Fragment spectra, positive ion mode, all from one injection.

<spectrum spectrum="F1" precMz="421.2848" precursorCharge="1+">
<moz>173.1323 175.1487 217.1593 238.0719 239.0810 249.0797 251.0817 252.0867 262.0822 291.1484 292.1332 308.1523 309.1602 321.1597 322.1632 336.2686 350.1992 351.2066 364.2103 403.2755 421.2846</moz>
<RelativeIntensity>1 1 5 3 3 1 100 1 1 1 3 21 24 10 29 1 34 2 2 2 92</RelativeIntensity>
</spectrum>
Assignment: C27H37N2O2+; most likely C27H36N2O2 as [M+H]+. No structure assigned. Likely class: Anthracenes. Estimated probability 0.99. tR 11.3 min.
Chance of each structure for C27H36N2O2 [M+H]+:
- 1-(2-ethylhexylamino)-4-(pentylamino)anthracene-9,10-dione, CCCCCNc1ccc(NCC(CC)CCCC)c2c1C(=O)c1ccccc1C2=O 0.10
- CCCCCCCCNc1ccc(NCCCCC)c2c1C(=O)c1ccccc1C2=O (in silico) 0.09
- CCCCC(CC)CNc1ccc(NCCC(C)C)c2c1C(=O)c1ccccc1C2=O 0.09
- something else 0.72
Peak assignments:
- 421.2846 C27H37N2O2+ (precursor)
- 350.1992 C22H26N2O2+•
- 321.1597 C20H21N2O2+
- 309.1602 C19H21N2O2+
- 308.1523 C19H20N2O2+•
- 251.0817 C15H11N2O2+
- 217.1593 C15H21O+

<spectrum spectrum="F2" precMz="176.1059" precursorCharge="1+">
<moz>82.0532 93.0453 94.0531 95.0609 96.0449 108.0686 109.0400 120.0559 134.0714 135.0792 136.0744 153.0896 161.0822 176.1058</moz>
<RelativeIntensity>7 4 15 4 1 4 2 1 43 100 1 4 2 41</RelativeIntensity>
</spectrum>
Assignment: Unassigned. tR 11.3 min.

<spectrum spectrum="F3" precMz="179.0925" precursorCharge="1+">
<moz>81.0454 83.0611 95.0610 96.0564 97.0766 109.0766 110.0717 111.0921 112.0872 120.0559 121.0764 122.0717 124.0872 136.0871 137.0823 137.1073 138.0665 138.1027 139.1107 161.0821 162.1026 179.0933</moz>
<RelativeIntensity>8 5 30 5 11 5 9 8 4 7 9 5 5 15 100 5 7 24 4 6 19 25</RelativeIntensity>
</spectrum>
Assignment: Ion formula C8H11N4O+; adduct and structure open. Estimated probability 0.96. tR 11.3 min.
Peak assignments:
- 179.0933 C8H11N4O+ (precursor)
- 161.0821 C8H9N4+ loss of H2O
- 138.0665 C6H8N3O+ loss of C2H3N
- 137.0823 C6H9N4+ loss of C2H2O
- 136.0871 C7H10N3+ loss of HNCO
- 124.0872 C6H10N3+ loss of C2HNO
- 122.0717 C6H8N3+ loss of C2H3NO
- 121.0764 C7H9N2+ loss of CH2N2O
- 120.0559 C6H6N3+ loss of C2H5NO
- 111.0921 C6H11N2+ loss of C2N2O
- 110.0717 C5H8N3+ loss of C3H3NO
- 109.0766 C6H9N2+ loss of C2H2N2O
- 97.0766 C5H9N2+ loss of C3H2N2O
- 96.0564 C4H6N3+ loss of C4H5NO
- 95.0610 C5H7N2+ loss of C3H4N2O
- 83.0611 C4H7N2+ loss of C4H4N2O
- 81.0454 C4H5N2+ loss of C4H6N2O

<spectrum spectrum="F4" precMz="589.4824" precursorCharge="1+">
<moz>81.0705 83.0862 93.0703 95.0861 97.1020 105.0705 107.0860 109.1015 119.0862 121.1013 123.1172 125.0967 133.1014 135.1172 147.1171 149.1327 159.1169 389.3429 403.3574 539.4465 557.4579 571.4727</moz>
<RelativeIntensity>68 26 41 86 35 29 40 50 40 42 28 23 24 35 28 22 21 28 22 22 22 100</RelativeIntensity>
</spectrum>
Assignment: Ion formula probably C37H65O5+. Another ion of the same compound would help confirm this. Estimated probability 0.78. tR 11.4 min.
Peak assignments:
- 571.4727 C37H63O4+ loss of H2O
- 557.4579 C36H61O4+ loss of CH4O
- 539.4465 C36H59O3+ loss of CH6O2
- 403.3574 C27H47O2+
- 389.3429 C26H45O2+
- 159.1169 C12H15+
- 149.1327 C11H17+
- 147.1171 C11H15+
- 135.1172 C10H15+
- 133.1014 C10H13+
- 125.0967 C8H13O+
- 123.1172 C9H15+
- 121.1013 C9H13+
- 119.0862 C9H11+
- 109.1015 C8H13+
- 107.0860 C8H11+
- 105.0705 C8H9+
- 97.1020 C7H13+
- 95.0861 C7H11+
- 93.0703 C7H9+
- 83.0862 C6H11+
- 81.0705 C6H9+

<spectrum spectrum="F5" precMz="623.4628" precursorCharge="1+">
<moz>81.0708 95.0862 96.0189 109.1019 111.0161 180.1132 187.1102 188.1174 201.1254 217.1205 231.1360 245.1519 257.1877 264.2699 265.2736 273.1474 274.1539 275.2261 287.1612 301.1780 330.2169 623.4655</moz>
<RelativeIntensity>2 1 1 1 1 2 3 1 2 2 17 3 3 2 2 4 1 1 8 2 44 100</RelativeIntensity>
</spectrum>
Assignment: No annotation. tR 11.5 min.

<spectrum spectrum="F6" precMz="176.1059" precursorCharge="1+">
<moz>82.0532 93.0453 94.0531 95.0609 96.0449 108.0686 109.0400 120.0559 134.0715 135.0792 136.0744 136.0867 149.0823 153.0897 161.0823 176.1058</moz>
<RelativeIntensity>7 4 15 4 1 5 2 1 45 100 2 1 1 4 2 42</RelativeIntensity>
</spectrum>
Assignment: No confident match or formula. tR 11.5 min.

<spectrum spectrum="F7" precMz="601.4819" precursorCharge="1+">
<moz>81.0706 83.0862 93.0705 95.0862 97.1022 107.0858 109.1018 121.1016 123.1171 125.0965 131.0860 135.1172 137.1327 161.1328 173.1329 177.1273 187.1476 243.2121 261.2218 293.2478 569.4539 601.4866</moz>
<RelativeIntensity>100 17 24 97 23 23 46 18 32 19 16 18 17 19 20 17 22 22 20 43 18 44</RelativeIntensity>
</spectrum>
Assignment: Ion C38H65O5+; neutral C38H64O5, RDBE 7; structure open. tR 11.5 min.
Peak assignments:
- 601.4866 C38H65O5+ (precursor)
- 293.2478 C19H33O2+
- 261.2218 C18H29O+
- 243.2121 C18H27+
- 187.1476 C14H19+
- 177.1273 C12H17O+
- 173.1329 C13H17+
- 161.1328 C12H17+
- 137.1327 C10H17+
- 135.1172 C10H15+
- 131.0860 C10H11+
- 125.0965 C8H13O+
- 123.1171 C9H15+
- 121.1016 C9H13+
- 109.1018 C8H13+
- 107.0858 C8H11+
- 97.1022 C7H13+
- 95.0862 C7H11+
- 93.0705 C7H9+
- 83.0862 C6H11+
- 81.0706 C6H9+

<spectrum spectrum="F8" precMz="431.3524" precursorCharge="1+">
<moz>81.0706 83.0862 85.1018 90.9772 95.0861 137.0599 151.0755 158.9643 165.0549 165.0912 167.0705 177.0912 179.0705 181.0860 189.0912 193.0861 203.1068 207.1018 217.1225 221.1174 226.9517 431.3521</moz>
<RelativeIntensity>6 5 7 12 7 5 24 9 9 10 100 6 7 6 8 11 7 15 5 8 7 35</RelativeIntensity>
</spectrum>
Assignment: Ion formula C28H47O3+; adduct and structure open. Estimated probability 0.99. tR 11.6 min.
Peak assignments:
- 431.3521 C28H47O3+ (precursor)
- 221.1174 C13H17O3+
- 217.1225 C14H17O2+
- 207.1018 C12H15O3+
- 203.1068 C13H15O2+
- 193.0861 C11H13O3+
- 189.0912 C12H13O2+
- 181.0860 C10H13O3+
- 179.0705 C10H11O3+
- 177.0912 C11H13O2+
- 167.0705 C9H11O3+
- 165.0912 C10H13O2+
- 165.0549 C9H9O3+
- 151.0755 C9H11O2+
- 137.0599 C8H9O2+
- 95.0861 C7H11+
- 85.1018 C6H13+
- 83.0862 C6H11+
- 81.0706 C6H9+

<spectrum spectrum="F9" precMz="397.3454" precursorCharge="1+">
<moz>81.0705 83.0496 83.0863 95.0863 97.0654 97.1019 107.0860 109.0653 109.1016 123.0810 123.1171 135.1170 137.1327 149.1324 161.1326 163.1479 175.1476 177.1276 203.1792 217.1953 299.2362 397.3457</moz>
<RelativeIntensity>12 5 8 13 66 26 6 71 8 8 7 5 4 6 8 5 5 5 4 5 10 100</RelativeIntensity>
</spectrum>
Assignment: C28H45O+; most likely C28H44O as [M+H]+. No structure assigned. Likely class: Steroids and steroid derivatives. Estimated probability 0.94. tR 11.8 min.
Chance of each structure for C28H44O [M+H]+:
- Ergosta-4,24(28)-dien-3-one, C=C(CCC(C)C1CCC2C3CCC4=CC(=O)CCC4(C)C3CCC12C)C(C)C 0.30
- CCC(C=CCC1CCC2C3CCC4=CC(=O)CCC4(C)C3CCC12C)C(C)C 0.04
- something else 0.66
Peak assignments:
- 397.3457 C28H45O+ (precursor)
- 217.1953 C16H25+
- 203.1792 C15H23+
- 177.1276 C12H17O+
- 175.1476 C13H19+
- 163.1479 C12H19+
- 161.1326 C12H17+
- 149.1324 C11H17+
- 137.1327 C10H17+
- 135.1170 C10H15+
- 123.1171 C9H15+
- 123.0810 C8H11O+
- 109.1016 C8H13+
- 109.0653 C7H9O+
- 107.0860 C8H11+
- 97.1019 C7H13+
- 97.0654 C6H9O+
- 95.0863 C7H11+
- 83.0863 C6H11+
- 83.0496 C5H7O+
- 81.0705 C6H9+

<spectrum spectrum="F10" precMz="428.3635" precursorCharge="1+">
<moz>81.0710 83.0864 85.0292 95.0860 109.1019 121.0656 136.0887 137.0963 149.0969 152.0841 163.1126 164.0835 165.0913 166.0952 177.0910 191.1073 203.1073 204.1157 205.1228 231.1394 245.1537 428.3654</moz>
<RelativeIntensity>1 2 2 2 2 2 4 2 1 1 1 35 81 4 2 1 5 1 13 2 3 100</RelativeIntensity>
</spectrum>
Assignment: Not annotated. tR 11.9 min.

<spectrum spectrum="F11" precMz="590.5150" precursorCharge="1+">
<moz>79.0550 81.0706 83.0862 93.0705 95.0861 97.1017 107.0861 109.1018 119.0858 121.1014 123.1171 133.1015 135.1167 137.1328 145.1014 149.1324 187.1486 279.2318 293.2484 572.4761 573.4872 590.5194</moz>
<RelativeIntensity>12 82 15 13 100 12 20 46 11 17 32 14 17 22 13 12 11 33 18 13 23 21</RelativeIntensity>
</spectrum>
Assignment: C37H68NO4+; most likely C37H64O4 as [M+NH4]+. No structure assigned. Likely class: Fatty Acyls. Estimated probability 0.81. tR 12.0 min.
Chance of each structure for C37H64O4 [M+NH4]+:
- octadeca-9,12-dienoyloxymethyl octadeca-9,12-dienoate, CCCCCC=CCC=CCCCCCCCC(=O)OCOC(=O)CCCCCCCC=CCC=CCCCCC 0.06
- CCCCCC=CCC=CCCCCCCCC(=O)OC(C=CCC=CCCCCCC)CCCCCCC(=O)O 0.04
- something else 0.90
Peak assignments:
- 590.5194 C37H68NO4+ (precursor)
- 573.4872 C37H65O4+ loss of NH3
- 293.2484 C19H33O2+
- 279.2318 C18H31O2+
- 187.1486 C14H19+
- 149.1324 C11H17+
- 145.1014 C11H13+
- 137.1328 C10H17+
- 135.1167 C10H15+
- 133.1015 C10H13+
- 123.1171 C9H15+
- 121.1014 C9H13+
- 119.0858 C9H11+
- 109.1018 C8H13+
- 107.0861 C8H11+
- 97.1017 C7H13+
- 95.0861 C7H11+
- 93.0705 C7H9+
- 83.0862 C6H11+
- 81.0706 C6H9+
- 79.0550 C6H7+

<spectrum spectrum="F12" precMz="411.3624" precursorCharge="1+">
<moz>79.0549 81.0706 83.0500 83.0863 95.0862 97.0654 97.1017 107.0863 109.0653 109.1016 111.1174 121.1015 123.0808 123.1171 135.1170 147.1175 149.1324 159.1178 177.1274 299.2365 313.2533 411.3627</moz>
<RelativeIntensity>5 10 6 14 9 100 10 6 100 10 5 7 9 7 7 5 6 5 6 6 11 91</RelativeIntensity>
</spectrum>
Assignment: Level 3: related to the [M+H]+ ion of Brassicasterol, CC(C)C(C)C=CC(C)C1CCC2C3CC=C4CC(O)CCC4(C)C3CCC12C, with +C (+12.0000 Da). Formula C29H46O, [M+H]+. Treat the relationship as a lead only. tR 12.1 min.
Peak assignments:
- 411.3627 C29H47O+ (precursor)
- 177.1274 C12H17O+
- 159.1178 C12H15+
- 149.1324 C11H17+
- 147.1175 C11H15+
- 135.1170 C10H15+
- 123.1171 C9H15+
- 123.0808 C8H11O+
- 121.1015 C9H13+
- 109.1016 C8H13+
- 109.0653 C7H9O+
- 107.0863 C8H11+
- 97.1017 C7H13+
- 97.0654 C6H9O+
- 95.0862 C7H11+
- 83.0863 C6H11+
- 83.0500 C5H7O+
- 81.0706 C6H9+
- 79.0549 C6H7+

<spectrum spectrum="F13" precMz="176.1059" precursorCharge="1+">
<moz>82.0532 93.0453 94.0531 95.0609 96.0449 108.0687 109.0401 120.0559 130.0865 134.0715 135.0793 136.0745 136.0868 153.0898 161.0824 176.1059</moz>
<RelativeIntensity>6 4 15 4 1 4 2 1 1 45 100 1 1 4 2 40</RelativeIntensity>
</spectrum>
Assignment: Not annotated. tR 12.1 min.

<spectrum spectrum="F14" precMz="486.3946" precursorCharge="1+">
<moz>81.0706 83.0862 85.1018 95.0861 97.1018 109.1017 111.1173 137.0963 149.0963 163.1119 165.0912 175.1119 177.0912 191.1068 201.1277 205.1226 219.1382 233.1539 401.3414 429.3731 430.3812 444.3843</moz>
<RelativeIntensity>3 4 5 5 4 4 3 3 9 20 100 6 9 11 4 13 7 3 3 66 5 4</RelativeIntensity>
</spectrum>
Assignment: Ion formula C31H52NO3+; adduct and structure open. Likely class: Prenol lipids. Estimated probability 0.98. tR 12.2 min.
Peak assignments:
- 444.3843 C29H50NO2+ loss of C2H2O
- 429.3731 C29H49O2+ loss of C2H3NO
- 219.1382 C14H19O2+
- 205.1226 C13H17O2+
- 191.1068 C12H15O2+
- 177.0912 C11H13O2+
- 175.1119 C12H15O+
- 165.0912 C10H13O2+
- 163.1119 C11H15O+
- 149.0963 C10H13O+
- 97.1018 C7H13+
- 95.0861 C7H11+
- 85.1018 C6H13+
- 83.0862 C6H11+

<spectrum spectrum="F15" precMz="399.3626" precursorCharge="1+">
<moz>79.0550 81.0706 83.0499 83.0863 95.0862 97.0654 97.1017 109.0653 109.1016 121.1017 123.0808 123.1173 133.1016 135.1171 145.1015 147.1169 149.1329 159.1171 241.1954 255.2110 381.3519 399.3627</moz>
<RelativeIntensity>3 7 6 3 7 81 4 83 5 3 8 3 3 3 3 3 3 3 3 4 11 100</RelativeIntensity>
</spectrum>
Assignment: Ion formula C28H47O+; adduct and structure open. Likely class: Steroids and steroid derivatives. Estimated probability 1.00. tR 12.4 min.
Peak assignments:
- 399.3627 C28H47O+ (precursor)
- 381.3519 C28H45+ loss of H2O
- 255.2110 C19H27+
- 241.1954 C18H25+
- 123.0808 C8H11O+
- 109.1016 C8H13+
- 109.0653 C7H9O+
- 97.1017 C7H13+
- 97.0654 C6H9O+
- 95.0862 C7H11+
- 83.0863 C6H11+
- 83.0499 C5H7O+
- 81.0706 C6H9+
- 79.0550 C6H7+

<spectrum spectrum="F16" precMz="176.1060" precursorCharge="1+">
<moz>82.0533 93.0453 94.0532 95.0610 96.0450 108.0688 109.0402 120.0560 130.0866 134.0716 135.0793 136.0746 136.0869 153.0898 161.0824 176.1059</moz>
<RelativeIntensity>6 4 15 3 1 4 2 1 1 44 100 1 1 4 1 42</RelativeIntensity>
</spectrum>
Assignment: Not annotated. tR 12.4 min.

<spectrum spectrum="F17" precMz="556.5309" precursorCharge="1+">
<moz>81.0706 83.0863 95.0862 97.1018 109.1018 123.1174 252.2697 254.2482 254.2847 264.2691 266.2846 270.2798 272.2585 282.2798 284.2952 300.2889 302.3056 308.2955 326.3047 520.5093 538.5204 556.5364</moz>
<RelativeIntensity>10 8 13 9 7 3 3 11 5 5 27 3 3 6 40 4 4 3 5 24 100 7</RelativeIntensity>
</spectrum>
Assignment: [M+H]+ of Cer 34:0;O3, C34H69NO4. Estimated probability 0.91. tR 12.5 min.
Peak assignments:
- 556.5364 C34H70NO4+ (precursor)
- 538.5204 C34H68NO3+ loss of H2O
- 520.5093 C34H66NO2+ loss of 2 H2O
- 326.3047 C20H40NO2+
- 284.2952 C18H38NO+
- 282.2798 C18H36NO+
- 266.2846 C18H36N+
- 264.2691 C18H34N+
- 254.2847 C17H36N+
- 254.2482 C16H32NO+
- 109.1018 C8H13+
- 97.1018 C7H13+
- 95.0862 C7H11+
- 83.0863 C6H11+
- 81.0706 C6H9+

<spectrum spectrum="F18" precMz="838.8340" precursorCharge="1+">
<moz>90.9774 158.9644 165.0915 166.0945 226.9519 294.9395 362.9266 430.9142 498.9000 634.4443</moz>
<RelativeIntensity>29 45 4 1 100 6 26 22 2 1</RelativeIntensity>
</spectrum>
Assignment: Not annotated. tR 12.5 min.

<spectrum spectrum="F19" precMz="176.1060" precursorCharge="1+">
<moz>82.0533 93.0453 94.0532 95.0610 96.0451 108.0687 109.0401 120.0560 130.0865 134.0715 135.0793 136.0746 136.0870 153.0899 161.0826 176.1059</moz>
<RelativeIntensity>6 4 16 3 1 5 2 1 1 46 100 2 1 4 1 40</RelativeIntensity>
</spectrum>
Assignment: Not annotated. tR 12.6 min.

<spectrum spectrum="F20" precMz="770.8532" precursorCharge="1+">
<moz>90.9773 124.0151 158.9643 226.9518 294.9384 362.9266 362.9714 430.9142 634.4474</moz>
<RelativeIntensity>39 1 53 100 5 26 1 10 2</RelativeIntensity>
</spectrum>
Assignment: Not annotated. tR 12.6 min.

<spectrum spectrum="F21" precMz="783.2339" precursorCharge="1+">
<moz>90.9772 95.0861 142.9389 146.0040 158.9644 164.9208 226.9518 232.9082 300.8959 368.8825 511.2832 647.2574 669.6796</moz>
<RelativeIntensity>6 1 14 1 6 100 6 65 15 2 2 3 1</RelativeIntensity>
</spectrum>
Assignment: No confident match or formula. tR 12.6 min.

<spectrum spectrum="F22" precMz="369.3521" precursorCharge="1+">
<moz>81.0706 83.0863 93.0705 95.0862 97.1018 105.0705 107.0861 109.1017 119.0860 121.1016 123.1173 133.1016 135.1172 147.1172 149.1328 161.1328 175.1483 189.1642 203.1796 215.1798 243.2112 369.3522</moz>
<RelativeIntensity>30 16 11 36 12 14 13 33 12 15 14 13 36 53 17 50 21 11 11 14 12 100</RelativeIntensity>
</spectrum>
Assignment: Ion formula C27H45+; adduct and structure open. Likely class: Steroids and steroid derivatives. Estimated probability 1.00. tR 12.7 min.
Peak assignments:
- 369.3522 C27H45+ (precursor)
- 243.2112 C18H27+
- 215.1798 C16H23+
- 203.1796 C15H23+
- 189.1642 C14H21+
- 175.1483 C13H19+
- 161.1328 C12H17+
- 149.1328 C11H17+
- 147.1172 C11H15+
- 135.1172 C10H15+
- 133.1016 C10H13+
- 123.1173 C9H15+
- 121.1016 C9H13+
- 119.0860 C9H11+
- 109.1017 C8H13+
- 107.0861 C8H11+
- 105.0705 C8H9+
- 97.1018 C7H13+
- 95.0862 C7H11+
- 93.0705 C7H9+
- 83.0863 C6H11+
- 81.0706 C6H9+

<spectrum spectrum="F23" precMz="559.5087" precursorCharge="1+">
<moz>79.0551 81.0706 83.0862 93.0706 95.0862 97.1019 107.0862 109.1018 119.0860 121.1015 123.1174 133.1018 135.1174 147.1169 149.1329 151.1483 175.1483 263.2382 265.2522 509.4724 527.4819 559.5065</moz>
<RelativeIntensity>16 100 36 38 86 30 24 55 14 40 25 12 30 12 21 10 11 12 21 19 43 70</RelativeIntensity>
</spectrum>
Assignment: Ion formula probably C37H67O3+. Estimated probability 0.59. tR 12.7 min.
Peak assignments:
- 559.5065 C37H67O3+ (precursor)
- 527.4819 C36H63O2+ loss of CH4O
- 509.4724 C36H61O+ loss of CH6O2
- 265.2522 C18H33O+
- 263.2382 C18H31O+
- 175.1483 C13H19+
- 151.1483 C11H19+
- 149.1329 C11H17+
- 147.1169 C11H15+
- 135.1174 C10H15+
- 133.1018 C10H13+
- 123.1174 C9H15+
- 121.1015 C9H13+
- 119.0860 C9H11+
- 109.1018 C8H13+
- 107.0862 C8H11+
- 97.1019 C7H13+
- 95.0862 C7H11+
- 93.0706 C7H9+
- 83.0862 C6H11+
- 81.0706 C6H9+
- 79.0551 C6H7+

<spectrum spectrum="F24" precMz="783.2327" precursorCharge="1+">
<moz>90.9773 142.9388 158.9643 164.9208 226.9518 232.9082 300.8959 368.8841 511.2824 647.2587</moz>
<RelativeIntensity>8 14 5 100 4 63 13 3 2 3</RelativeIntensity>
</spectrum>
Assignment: No annotation. tR 12.8 min.

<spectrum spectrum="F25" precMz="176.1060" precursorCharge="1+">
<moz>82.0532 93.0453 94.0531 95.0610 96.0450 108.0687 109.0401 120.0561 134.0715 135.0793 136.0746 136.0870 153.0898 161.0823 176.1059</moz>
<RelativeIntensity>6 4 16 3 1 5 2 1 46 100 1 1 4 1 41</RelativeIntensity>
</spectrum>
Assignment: Not annotated. tR 12.8 min.

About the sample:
Organism: Mus musculus
Acquired on: Q Exactive
This injection: material: feces; extract: methanol-water (4:1); method: C18 reverse phase, positive ESI, Q Exactive; health: healthy
Study: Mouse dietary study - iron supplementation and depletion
Keywords: Dietary study, iron, metals
